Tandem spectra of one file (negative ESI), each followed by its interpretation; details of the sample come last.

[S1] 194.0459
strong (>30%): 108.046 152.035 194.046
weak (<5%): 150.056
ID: C9H8NO4-; most likely C9H9NO4 as [M-H]-. No structure assigned. Estimated probability 1.00.
Chance of each structure for C9H9NO4 [M-H]-: 4-acetamido-3-hydroxybenzoic acid, CC(=O)Nc1ccc(C(=O)O)cc1O, p=10%; 3-Acetamido-4-hydroxybenzoic acid, CC(=O)Nc1cc(C(=O)O)ccc1O, p=4%; not listed, p=86%

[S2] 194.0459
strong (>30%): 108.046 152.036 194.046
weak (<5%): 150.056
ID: C9H8NO4-; most likely C9H9NO4 as [M-H]-. No structure assigned. Class: Benzene and substituted derivatives. Estimated probability 1.00.
Chance of each structure for C9H9NO4 [M-H]-: 4-acetamido-3-hydroxybenzoic acid, CC(=O)Nc1ccc(C(=O)O)cc1O, p=10%; 3-Acetamido-4-hydroxybenzoic acid, CC(=O)Nc1cc(C(=O)O)ccc1O, p=4%; not listed, p=86%

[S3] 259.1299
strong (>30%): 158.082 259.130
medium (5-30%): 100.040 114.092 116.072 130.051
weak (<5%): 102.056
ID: Composition C11H19N2O5-; not identified further. Estimated probability 1.00.

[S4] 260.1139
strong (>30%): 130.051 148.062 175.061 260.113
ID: C11H18NO6-; most likely C11H19NO6 as [M-H]-. No structure assigned. Estimated probability 0.91.

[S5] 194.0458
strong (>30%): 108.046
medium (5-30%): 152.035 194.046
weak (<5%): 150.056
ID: C9H8NO4-; most likely C9H9NO4 as [M-H]-. No structure assigned. Estimated probability 1.00.
Chance of each structure for C9H9NO4 [M-H]-: 4-acetamido-3-hydroxybenzoic acid, CC(=O)Nc1ccc(C(=O)O)cc1O, p=10%; 3-Acetamido-4-hydroxybenzoic acid, CC(=O)Nc1cc(C(=O)O)ccc1O, p=4%; not listed, p=86%

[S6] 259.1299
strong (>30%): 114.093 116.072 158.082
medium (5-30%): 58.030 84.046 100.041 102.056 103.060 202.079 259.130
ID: Composition C11H19N2O5-; not identified further. Class: Carboxylic acids and derivatives. Estimated probability 1.00.

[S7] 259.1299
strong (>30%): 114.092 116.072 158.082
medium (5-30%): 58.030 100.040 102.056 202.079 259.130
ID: C11H19N2O5-; most likely C11H20N2O5 as [M-H]-. No structure assigned. Estimated probability 0.97.

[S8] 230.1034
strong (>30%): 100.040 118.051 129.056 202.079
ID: Composition C10H16NO5-; not identified further. Estimated probability 1.00.

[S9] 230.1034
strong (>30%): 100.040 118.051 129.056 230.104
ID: Composition C10H16NO5-; not identified further. Class: Carboxylic acids and derivatives. Estimated probability 0.98.

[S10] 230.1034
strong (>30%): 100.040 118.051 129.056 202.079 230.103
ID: Composition C10H16NO5-; not identified further. Estimated probability 1.00.

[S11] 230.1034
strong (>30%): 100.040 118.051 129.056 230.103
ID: Composition C10H16NO5-; not identified further. Class: Carboxylic acids and derivatives. Estimated probability 0.98.

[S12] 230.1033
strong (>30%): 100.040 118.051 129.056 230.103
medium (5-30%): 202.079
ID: Composition C10H16NO5-; not identified further. Estimated probability 1.00.

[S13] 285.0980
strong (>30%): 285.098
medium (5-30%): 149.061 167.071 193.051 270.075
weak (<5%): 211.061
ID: Composition C13H17O7-; not identified further. Estimated probability 1.00.

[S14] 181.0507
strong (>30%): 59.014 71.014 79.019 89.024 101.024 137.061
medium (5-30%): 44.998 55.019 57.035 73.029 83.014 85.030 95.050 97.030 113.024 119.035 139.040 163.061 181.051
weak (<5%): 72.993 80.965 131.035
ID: Composition C9H9O4-; not identified further. Estimated probability 1.00.

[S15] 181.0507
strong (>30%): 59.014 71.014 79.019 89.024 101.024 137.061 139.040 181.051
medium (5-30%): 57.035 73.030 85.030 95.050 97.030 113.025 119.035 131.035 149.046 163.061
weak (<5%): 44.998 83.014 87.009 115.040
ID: Composition C9H9O4-; not identified further. Estimated probability 1.00.

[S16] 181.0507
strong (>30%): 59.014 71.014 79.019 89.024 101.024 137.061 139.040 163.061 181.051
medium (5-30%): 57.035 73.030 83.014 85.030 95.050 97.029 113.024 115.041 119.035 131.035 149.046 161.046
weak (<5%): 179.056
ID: Composition C9H9O4-; not identified further. Estimated probability 1.00.

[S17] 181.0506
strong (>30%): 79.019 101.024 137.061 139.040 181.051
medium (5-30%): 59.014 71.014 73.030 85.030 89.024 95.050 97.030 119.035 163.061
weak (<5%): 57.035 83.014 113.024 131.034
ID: Composition C9H9O4-; not identified further. Estimated probability 1.00.

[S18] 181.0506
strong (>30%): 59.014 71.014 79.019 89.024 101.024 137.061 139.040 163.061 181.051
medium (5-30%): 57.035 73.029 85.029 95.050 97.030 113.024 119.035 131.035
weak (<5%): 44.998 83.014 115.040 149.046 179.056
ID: Composition C9H9O4-; not identified further. Estimated probability 1.00.

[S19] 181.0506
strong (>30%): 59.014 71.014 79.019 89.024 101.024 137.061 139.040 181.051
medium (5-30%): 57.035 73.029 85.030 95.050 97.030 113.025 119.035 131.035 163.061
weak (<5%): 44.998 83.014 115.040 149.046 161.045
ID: Composition C9H9O4-; not identified further. Estimated probability 1.00.

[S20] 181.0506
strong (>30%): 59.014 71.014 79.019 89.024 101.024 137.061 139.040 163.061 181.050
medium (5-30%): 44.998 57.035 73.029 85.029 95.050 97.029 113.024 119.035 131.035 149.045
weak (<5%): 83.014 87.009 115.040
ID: Composition C9H9O4-; not identified further. Estimated probability 1.00.
